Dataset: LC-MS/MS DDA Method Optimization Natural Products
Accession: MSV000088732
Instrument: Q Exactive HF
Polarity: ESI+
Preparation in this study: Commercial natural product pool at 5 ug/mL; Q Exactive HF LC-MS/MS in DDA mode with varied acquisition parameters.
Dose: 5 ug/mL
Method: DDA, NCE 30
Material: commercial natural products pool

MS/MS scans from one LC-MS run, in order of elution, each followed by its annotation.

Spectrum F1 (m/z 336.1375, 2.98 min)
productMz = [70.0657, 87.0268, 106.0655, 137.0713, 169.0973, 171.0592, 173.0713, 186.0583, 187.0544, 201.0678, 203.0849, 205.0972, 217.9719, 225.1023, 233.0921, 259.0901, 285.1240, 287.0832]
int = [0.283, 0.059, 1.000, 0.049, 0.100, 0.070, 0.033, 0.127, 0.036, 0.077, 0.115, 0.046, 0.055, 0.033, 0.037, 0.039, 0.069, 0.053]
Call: Likely formula C16H21N3O3S ([M+H]+, ion C16H22N3O3S+).
Assigned peaks: 70.0657 C4H8N+ | 87.0268 C4H7S+ | 106.0655 C7H8N+ | 137.0713 C7H9N2O+ | 169.0973 C8H13N2O2+ | 171.0592 C7H11N2OS+ | 186.0583 C8H12NO2S+ | 203.0849 C8H15N2O2S+ | 205.0972 C11H13N2O2+ | 285.1240 C16H17N2O3+ loss of H5NS

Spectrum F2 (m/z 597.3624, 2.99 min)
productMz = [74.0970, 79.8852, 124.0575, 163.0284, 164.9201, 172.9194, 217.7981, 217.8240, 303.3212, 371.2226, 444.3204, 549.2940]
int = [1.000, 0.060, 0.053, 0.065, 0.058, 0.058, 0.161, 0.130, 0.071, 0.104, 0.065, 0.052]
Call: Unassigned.

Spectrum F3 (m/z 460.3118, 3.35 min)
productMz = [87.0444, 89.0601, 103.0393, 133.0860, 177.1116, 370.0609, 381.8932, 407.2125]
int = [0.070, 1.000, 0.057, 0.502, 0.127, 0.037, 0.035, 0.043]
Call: Likely formula C20H42O10 ([M+NH4]+, ion C20H46NO10+).
Assigned peaks: 87.0444 C4H7O2+ | 89.0601 C4H9O2+ | 103.0393 C4H7O3+ | 133.0860 C6H13O3+ | 177.1116 C8H17O4+
Ranked candidates for C20H42O10 [M+NH4]+: OCCOCCOCCOCCOCCCCOCCOCCOCCOCCO 48% | PEG-10EO, CCOCCOCCOCCOCCOCCOCCOCCOCCOCCO 8% | not listed 44%

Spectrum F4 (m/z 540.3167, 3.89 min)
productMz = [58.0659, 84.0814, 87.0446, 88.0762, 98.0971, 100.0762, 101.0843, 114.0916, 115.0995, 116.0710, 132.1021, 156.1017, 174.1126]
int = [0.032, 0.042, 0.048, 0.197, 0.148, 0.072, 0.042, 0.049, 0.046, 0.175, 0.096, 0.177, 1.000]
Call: Ion formula C28H46NO9+; adduct and structure open. Likely class: Organooxygen compounds.
Assigned peaks: 84.0814 C5H10N+ | 87.0446 C4H7O2+ | 88.0762 C4H10NO+ | 98.0971 C6H12N+ | 100.0762 C5H10NO+ | 114.0916 C6H12NO+ | 116.0710 C5H10NO2+ | 132.1021 C6H14NO2+ | 156.1017 C8H14NO2+ | 174.1126 C8H16NO3+

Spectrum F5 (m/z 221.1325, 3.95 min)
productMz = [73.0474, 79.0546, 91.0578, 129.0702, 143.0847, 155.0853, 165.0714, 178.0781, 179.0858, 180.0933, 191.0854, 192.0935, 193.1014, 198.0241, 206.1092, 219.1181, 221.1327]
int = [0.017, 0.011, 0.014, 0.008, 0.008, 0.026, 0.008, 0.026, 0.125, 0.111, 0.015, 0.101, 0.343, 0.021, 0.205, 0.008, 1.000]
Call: Ion formula C17H17+; adduct and structure open.
Assigned peaks: 155.0853 C12H11+ loss of C5H6 | 179.0858 C14H11+ loss of C3H6 | 180.0933 C14H12+• | 191.0854 C15H11+ loss of C2H6 | 192.0935 C15H12+• | 193.1014 C15H13+ loss of C2H4 | 206.1092 C16H14+• | 221.1327 C17H17+ (precursor)

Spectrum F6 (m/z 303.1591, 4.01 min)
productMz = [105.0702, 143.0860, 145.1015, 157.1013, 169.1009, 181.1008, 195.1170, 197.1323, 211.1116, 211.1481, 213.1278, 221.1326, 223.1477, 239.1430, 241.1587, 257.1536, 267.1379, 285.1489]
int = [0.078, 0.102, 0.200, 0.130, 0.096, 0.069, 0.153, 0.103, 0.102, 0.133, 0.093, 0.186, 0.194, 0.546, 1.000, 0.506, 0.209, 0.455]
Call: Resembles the [M+H]+ spectrum of 11a-Hydroxy-4,4,9-trimethyl-9-vinyl-1,2,3,4,9,10,11,11a-octahydrodibenzo[c,e]oxepine-5,7-dione (C=CC1(C)C=C2C(=O)OC(=O)C3=C(CCCC3(C)C)C2(O)CC1, m/z 317.1747); the precursor differs by -CH2. That gives C18H22O4 ([M+H]+). The scaffold is a hypothesis.
Assigned peaks: 105.0702 C8H9+ | 143.0860 C11H11+ | 145.1015 C11H13+ | 157.1013 C12H13+ | 169.1009 C13H13+ | 181.1008 C14H13+ | 195.1170 C15H15+ | 197.1323 C15H17+ | 211.1116 C15H15O+ loss of C3H8O3 | 211.1481 C16H19+ loss of C2H4O4 | 213.1278 C15H17O+ loss of C3H6O3 | 221.1326 C17H17+ loss of CH6O4 | 223.1477 C17H19+ loss of CH4O4 | 239.1430 C17H19O+ loss of CH2O2 + H2O | 241.1587 C17H21O+ loss of CH2O3 | 257.1536 C17H21O2+ loss of CH2O2 | 267.1379 C18H19O2+ loss of 2 H2O | 285.1489 C18H21O3+ loss of H2O

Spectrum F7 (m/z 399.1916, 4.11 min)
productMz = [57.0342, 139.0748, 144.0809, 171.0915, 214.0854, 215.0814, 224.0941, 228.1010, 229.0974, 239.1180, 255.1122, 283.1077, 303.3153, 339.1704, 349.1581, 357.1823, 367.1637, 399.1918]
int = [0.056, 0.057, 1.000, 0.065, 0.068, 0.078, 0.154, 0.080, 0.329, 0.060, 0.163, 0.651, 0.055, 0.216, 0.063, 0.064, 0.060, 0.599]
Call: Likely formula C22H26N2O5 ([M+H]+, ion C22H27N2O5+).
Assigned peaks: 57.0342 C3H5O+ | 139.0748 C8H11O2+ | 144.0809 C10H10N+ | 171.0915 C11H11N2+ | 215.0814 C12H11N2O2+ | 224.0941 C14H12N2O+• | 229.0974 C13H13N2O2+ | 239.1180 C15H15N2O+ | 255.1122 C15H15N2O2+ | 283.1077 C16H15N2O3+ | 339.1704 C20H23N2O3+ loss of C2H4O2 | 399.1918 C22H27N2O5+ (precursor)

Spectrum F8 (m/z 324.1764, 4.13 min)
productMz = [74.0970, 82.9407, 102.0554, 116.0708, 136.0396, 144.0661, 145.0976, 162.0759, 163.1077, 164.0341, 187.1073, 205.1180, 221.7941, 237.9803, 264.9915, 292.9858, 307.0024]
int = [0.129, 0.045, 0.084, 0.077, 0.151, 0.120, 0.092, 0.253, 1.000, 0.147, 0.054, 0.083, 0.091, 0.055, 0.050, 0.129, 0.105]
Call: Likely formula C12H25N3O7 ([M+H]+, ion C12H26N3O7+).
Assigned peaks: 74.0970 C4H12N+ | 102.0554 C4H8NO2+ | 116.0708 C5H10NO2+ | 136.0396 C7H6NO2+ | 144.0661 C6H10NO3+ | 145.0976 C6H13N2O2+ | 162.0759 C6H12NO4+ | 163.1077 C6H15N2O3+ | 164.0341 C8H6NO3+ | 187.1073 C8H15N2O3+ | 205.1180 C8H17N2O4+
Ranked candidates for C12H25N3O7 [M+H]+: 4-O-(6-Amino-6-deoxy-glucopyranosyl)-2-deoxy-streptamine, NCC1OC(OC2C(N)CC(N)C(O)C2O)C(O)C(O)C1O 28% | Paromamine, NC1CC(N)C(OC2OC(CO)C(O)C(O)C2N)C(O)C1O 22% | not listed 50%

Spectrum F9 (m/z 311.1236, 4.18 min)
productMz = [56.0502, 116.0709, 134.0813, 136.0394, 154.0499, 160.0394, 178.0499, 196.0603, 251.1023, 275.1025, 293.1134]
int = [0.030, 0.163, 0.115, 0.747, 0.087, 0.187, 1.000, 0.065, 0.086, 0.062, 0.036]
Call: Likely formula C14H18N2O6 ([M+H]+, ion C14H19N2O6+).
Assigned peaks: 116.0709 C5H10NO2+ | 134.0813 C5H12NO3+ | 136.0394 C7H6NO2+ | 154.0499 C7H8NO3+ | 160.0394 C9H6NO2+ | 178.0499 C9H8NO3+ | 196.0603 C9H10NO4+ | 251.1023 C12H15N2O4+ loss of C2H4O2 | 275.1025 C14H15N2O4+ loss of 2 H2O
Ranked candidates for C14H18N2O6 [M+H]+: COC(=O)C(NC(=O)c1cccc(NC(C)=O)c1O)C(C)O (in silico) 14% | not listed 86%

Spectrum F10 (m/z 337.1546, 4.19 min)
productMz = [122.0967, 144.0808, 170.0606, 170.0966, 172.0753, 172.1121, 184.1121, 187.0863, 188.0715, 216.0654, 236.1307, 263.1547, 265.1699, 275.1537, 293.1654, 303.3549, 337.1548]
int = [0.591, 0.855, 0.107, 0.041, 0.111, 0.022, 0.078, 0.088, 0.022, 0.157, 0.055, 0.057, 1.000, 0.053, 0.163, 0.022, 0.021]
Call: Likely formula C20H20N2O3 ([M+H]+, ion C20H21N2O3+).
Assigned peaks: 122.0967 C8H12N+ | 144.0808 C10H10N+ | 170.0606 C11H8NO+ | 170.0966 C12H12N+ | 172.0753 C11H10NO+ | 184.1121 C13H14N+ | 187.0863 C11H11N2O+ | 216.0654 C12H10NO3+ | 263.1547 C18H19N2+ loss of C2H2O3 | 265.1699 C18H21N2+ loss of C2O3 | 275.1537 C19H19N2+ loss of CH2O3 | 293.1654 C19H21N2O+ loss of CO2 | 337.1548 C20H21N2O3+ (precursor)

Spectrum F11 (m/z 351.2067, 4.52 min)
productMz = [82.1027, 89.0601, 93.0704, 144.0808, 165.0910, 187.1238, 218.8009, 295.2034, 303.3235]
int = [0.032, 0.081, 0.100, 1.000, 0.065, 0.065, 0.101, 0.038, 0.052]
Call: Ion formula C22H27N2O2+; adduct and structure open.
Assigned peaks: 93.0704 C7H9+ | 144.0808 C10H10N+ | 165.0910 C10H13O2+ | 187.1238 C12H15N2+

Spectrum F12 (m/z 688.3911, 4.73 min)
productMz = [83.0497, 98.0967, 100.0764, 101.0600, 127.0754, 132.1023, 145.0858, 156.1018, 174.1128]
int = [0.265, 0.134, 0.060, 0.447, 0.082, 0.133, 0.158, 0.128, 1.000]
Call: Ion formula C34H58NO13+; adduct and structure open.
Assigned peaks: 83.0497 C5H7O+ | 98.0967 C6H12N+ | 100.0764 C5H10NO+ | 101.0600 C5H9O2+ | 127.0754 C7H11O2+ | 132.1023 C6H14NO2+ | 145.0858 C7H13O3+ | 156.1018 C8H14NO2+ | 174.1128 C8H16NO3+

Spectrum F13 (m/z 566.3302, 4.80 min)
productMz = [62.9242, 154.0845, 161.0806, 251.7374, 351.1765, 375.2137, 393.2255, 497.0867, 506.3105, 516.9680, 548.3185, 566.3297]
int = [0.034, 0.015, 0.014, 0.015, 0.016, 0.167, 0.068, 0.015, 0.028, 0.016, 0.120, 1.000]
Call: Likely formula C28H49NO9 ([M+Na]+, ion C28H49NNaO9+).
Assigned peaks: 154.0845 C6H13NNaO2+ | 161.0806 C7H13O4+ | 375.2137 C20H32NaO5+ | 393.2255 C20H34NaO6+ | 548.3185 C28H47NNaO8+ loss of H2O | 566.3297 C28H49NNaO9+ (precursor)

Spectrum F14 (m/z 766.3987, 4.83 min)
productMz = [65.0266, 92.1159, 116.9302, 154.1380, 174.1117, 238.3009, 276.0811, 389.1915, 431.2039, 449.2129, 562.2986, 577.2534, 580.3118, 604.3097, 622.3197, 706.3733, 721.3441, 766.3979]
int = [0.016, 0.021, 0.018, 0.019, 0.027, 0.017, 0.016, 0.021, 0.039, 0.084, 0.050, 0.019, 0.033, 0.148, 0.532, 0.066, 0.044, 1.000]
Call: Likely formula C37H61NO14 ([M+Na]+, ion C37H61NNaO14+).
Assigned peaks: 174.1117 C8H16NO3+ | 431.2039 C22H32NaO7+ | 562.2986 C28H45NNaO9+ | 580.3118 C30H46NO10+ | 604.3097 C30H47NNaO10+ | 622.3197 C30H49NNaO11+ | 766.3979 C37H61NNaO14+ (precursor)
Ranked candidates for C37H61NO14 [M+Na]+: COC1C(OC(C)=O)CC(=O)OC(C)CC=CC=CC(O)C(C)CC(CC=O)C1OC1OC(C)C(OC2CC(C)(O)C(O)C(C)O2)C(N(C)C)C1O 43% | COC1C(O)CC(=O)OC(C)CC=CC=CC(OC(C)=O)C(C)CC(CC=O)C1OC1OC(C)C(OC2CC(C)(O)C(O)C(C)O2)C(N(C)C)C1O 16% | COC1C(OC(C)=O)CC(=O)OC(C)CC=CC=CC(O)C(C)CC(C(C)=O)C1OC1OC(C)C(OC2CC(C)(O)C(O)C(C)O2)C(N(C)C)C1O 3% | not listed 38%

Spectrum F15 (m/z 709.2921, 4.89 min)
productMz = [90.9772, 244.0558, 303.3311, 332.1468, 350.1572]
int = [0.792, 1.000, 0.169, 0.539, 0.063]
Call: Unassigned.

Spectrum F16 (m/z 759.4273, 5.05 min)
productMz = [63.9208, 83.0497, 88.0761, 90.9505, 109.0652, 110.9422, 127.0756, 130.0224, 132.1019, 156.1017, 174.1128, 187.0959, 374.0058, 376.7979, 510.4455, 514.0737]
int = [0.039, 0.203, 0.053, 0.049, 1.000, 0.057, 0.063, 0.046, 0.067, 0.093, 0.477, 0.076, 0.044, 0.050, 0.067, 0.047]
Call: Ion formula C37H63N2O14+; adduct and structure open.
Assigned peaks: 83.0497 C5H7O+ | 88.0761 C4H10NO+ | 109.0652 C7H9O+ | 127.0756 C7H11O2+ | 132.1019 C6H14NO2+ | 156.1017 C8H14NO2+ | 174.1128 C8H16NO3+ | 187.0959 C9H15O4+

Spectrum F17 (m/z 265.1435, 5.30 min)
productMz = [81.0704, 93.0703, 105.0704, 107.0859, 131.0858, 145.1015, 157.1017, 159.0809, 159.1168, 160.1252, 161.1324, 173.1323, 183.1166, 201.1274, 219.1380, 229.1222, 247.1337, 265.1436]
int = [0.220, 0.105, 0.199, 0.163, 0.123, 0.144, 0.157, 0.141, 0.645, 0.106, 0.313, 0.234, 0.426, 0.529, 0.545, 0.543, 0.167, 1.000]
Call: Likely formula C15H20O4 ([M+H]+, ion C15H21O4+).
Assigned peaks: 81.0704 C6H9+ | 93.0703 C7H9+ | 105.0704 C8H9+ | 107.0859 C8H11+ | 131.0858 C10H11+ | 145.1015 C11H13+ | 157.1017 C12H13+ | 159.0809 C11H11O+ | 159.1168 C12H15+ | 160.1252 C12H16+• | 161.1324 C12H17+ | 173.1323 C13H17+ loss of C2H4O4 | 183.1166 C14H15+ loss of CH6O4 | 201.1274 C14H17O+ loss of CH2O2 + H2O | 219.1380 C14H19O2+ loss of CH2O2 | 229.1222 C15H17O2+ loss of 2 H2O | 247.1337 C15H19O3+ loss of H2O | 265.1436 C15H21O4+ (precursor)
Ranked candidates for C15H20O4 [M+H]+: Burrodin, C=C1C(=O)OC2CC(C)C3C(O)CC(=O)C3(C)CC12 24% | C=C1CCC2C(C)=CCC3C(OC(=O)C3(O)CO)C12 5% | not listed 71%

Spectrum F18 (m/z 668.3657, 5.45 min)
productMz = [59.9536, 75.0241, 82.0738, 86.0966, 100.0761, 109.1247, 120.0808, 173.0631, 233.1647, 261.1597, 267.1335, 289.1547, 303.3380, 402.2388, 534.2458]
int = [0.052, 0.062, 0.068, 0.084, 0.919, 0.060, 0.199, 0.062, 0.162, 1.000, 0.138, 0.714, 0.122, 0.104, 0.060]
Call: Likely formula C35H49N5O8 ([M+H]+, ion C35H50N5O8+).
Assigned peaks: 86.0966 C5H12N+ | 100.0761 C5H10NO+ | 120.0808 C8H10N+ | 233.1647 C14H21N2O+ | 261.1597 C15H21N2O2+ | 267.1335 C13H19N2O4+ | 289.1547 C16H21N2O3+ | 402.2388 C22H32N3O4+

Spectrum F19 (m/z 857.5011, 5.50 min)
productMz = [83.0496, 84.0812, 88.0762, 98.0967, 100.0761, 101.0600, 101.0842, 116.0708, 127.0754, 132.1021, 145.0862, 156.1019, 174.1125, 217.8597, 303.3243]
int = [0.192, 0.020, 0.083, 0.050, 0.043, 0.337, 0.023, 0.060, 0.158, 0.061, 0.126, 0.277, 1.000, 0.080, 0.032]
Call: Ion formula C43H73N2O15+; adduct and structure open.
Assigned peaks: 83.0496 C5H7O+ | 88.0762 C4H10NO+ | 98.0967 C6H12N+ | 100.0761 C5H10NO+ | 101.0600 C5H9O2+ | 116.0708 C5H10NO2+ | 127.0754 C7H11O2+ | 132.1021 C6H14NO2+ | 145.0862 C7H13O3+ | 156.1019 C8H14NO2+ | 174.1125 C8H16NO3+

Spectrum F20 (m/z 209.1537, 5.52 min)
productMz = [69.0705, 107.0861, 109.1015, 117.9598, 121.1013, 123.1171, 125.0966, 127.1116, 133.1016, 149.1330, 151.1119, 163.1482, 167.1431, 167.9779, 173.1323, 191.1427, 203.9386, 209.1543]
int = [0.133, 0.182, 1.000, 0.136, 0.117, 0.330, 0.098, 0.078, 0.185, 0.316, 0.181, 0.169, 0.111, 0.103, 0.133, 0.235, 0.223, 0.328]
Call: Ion formula C13H21O2+; adduct and structure open.
Assigned peaks: 69.0705 C5H9+ | 107.0861 C8H11+ | 109.1015 C8H13+ | 121.1013 C9H13+ loss of C4H8O2 | 123.1171 C9H15+ loss of C4H6O2 | 125.0966 C8H13O+ loss of C5H8O | 127.1116 C8H15O+ loss of C5H6O | 133.1016 C10H13+ loss of C3H8O2 | 149.1330 C11H17+ loss of C2H4O2 | 151.1119 C10H15O+ loss of C3H6O | 163.1482 C12H19+ loss of CH2O2 | 167.1431 C11H19O+ loss of C2H2O | 173.1323 C13H17+ loss of 2 H2O | 191.1427 C13H19O+ loss of H2O | 209.1543 C13H21O2+ (precursor)

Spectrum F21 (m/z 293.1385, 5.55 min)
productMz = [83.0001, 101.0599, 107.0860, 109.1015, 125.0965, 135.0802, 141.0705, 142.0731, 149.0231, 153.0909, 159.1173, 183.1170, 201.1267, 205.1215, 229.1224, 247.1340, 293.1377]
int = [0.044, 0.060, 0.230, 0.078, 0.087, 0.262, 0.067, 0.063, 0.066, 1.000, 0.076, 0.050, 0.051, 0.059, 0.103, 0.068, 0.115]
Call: Likely formula C16H20O5 ([M+H]+, ion C16H21O5+).
Assigned peaks: 101.0599 C5H9O2+ | 107.0860 C8H11+ | 109.1015 C8H13+ | 125.0965 C8H13O+ | 135.0802 C9H11O+ | 141.0705 C11H9+ | 149.0231 C8H5O3+ | 153.0909 C9H13O2+ | 159.1173 C12H15+ | 183.1170 C14H15+ | 201.1267 C14H17O+ loss of C2H4O4 | 205.1215 C13H17O2+ loss of C3H4O3 | 229.1224 C15H17O2+ loss of CH2O2 + H2O | 247.1340 C15H19O3+ loss of CH2O2 | 293.1377 C16H21O5+ (precursor)

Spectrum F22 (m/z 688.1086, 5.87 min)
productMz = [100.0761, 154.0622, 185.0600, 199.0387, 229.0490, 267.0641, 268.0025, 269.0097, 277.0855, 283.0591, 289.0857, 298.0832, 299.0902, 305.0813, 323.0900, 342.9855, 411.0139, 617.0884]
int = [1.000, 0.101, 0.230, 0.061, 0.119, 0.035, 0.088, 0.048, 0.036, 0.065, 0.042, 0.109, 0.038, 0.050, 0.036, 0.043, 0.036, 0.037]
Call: No confident match or formula.

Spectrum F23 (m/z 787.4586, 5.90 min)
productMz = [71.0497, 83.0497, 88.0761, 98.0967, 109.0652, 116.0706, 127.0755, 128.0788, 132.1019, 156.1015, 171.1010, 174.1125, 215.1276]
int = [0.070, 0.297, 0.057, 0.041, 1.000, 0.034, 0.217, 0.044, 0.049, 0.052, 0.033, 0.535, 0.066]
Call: Ion formula C39H67N2O14+; adduct and structure open.
Assigned peaks: 71.0497 C4H7O+ | 83.0497 C5H7O+ | 88.0761 C4H10NO+ | 98.0967 C6H12N+ | 109.0652 C7H9O+ | 127.0755 C7H11O2+ | 132.1019 C6H14NO2+ | 156.1015 C8H14NO2+ | 174.1125 C8H16NO3+ | 215.1276 C11H19O4+

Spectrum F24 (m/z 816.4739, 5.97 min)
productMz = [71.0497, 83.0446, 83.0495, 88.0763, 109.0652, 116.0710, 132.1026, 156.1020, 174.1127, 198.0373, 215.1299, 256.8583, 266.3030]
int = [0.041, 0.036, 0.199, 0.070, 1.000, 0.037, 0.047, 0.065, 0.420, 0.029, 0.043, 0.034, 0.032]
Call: Ion formula C41H70NO15+; adduct and structure open.
Assigned peaks: 71.0497 C4H7O+ | 83.0495 C5H7O+ | 88.0763 C4H10NO+ | 109.0652 C7H9O+ | 132.1026 C6H14NO2+ | 156.1020 C8H14NO2+ | 174.1127 C8H16NO3+

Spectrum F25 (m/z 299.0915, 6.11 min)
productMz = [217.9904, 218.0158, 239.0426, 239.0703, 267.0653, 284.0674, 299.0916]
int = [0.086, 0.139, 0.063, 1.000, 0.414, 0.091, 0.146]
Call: Ion formula C17H15O5+; adduct and structure open.
Assigned peaks: 239.0703 C15H11O3+ loss of C2H4O2 | 267.0653 C16H11O4+ loss of CH4O | 299.0916 C17H15O5+ (precursor)

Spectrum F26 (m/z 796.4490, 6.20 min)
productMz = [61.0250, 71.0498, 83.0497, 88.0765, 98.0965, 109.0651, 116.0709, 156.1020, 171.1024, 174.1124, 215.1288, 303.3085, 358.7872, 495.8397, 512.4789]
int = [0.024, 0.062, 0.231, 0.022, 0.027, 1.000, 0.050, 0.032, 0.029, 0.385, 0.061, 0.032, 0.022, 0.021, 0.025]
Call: Ion formula C41H66NO14+; adduct and structure open.
Assigned peaks: 71.0498 C4H7O+ | 83.0497 C5H7O+ | 109.0651 C7H9O+ | 116.0709 C5H10NO2+ | 174.1124 C8H16NO3+ | 215.1288 C11H19O4+

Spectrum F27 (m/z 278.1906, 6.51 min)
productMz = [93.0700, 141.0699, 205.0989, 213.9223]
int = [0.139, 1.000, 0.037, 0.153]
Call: Ion formula C20H24N+; adduct and structure open. Likely class: Naphthalenes.
Assigned peaks: 93.0700 C7H9+ | 141.0699 C11H9+

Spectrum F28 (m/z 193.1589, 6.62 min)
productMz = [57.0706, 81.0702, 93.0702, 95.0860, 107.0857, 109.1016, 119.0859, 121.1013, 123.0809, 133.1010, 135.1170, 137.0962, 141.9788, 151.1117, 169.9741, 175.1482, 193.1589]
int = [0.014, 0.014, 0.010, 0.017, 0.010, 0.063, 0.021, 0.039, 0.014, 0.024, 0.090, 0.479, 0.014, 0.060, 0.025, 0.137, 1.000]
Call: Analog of Cashmeran (CC1C(C)(C)C2=C(C(=O)CCC2)C1(C)C); mass difference -14.0157, -CH2. So [M+H]+ of C13H20O. Suggests one CH2 fewer (demethylated form or lower homolog). The formula is firmer than the structure.
Assigned peaks: 81.0702 C6H9+ | 93.0702 C7H9+ | 95.0860 C7H11+ loss of C6H10O | 107.0857 C8H11+ loss of C5H10O | 109.1016 C8H13+ loss of C5H8O | 119.0859 C9H11+ loss of C4H10O | 121.1013 C9H13+ loss of C4H8O | 123.0809 C8H11O+ loss of C5H10 | 133.1010 C10H13+ loss of C3H8O | 135.1170 C10H15+ loss of C3H6O | 137.0962 C9H13O+ loss of C4H8 | 151.1117 C10H15O+ loss of C3H6 | 175.1482 C13H19+ loss of H2O | 193.1589 C13H21O+ (precursor)

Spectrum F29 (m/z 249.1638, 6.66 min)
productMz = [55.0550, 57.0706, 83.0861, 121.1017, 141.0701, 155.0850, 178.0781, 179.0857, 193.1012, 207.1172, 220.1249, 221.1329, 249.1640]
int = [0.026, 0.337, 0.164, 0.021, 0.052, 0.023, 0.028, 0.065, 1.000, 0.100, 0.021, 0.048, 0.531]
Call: Ion formula C19H21+; adduct and structure open.
Assigned peaks: 57.0706 C4H9+ | 83.0861 C6H11+ | 141.0701 C11H9+ | 179.0857 C14H11+ loss of C5H10 | 193.1012 C15H13+ loss of C4H8 | 207.1172 C16H15+ loss of C3H6 | 221.1329 C17H17+ loss of C2H4 | 249.1640 C19H21+ (precursor)
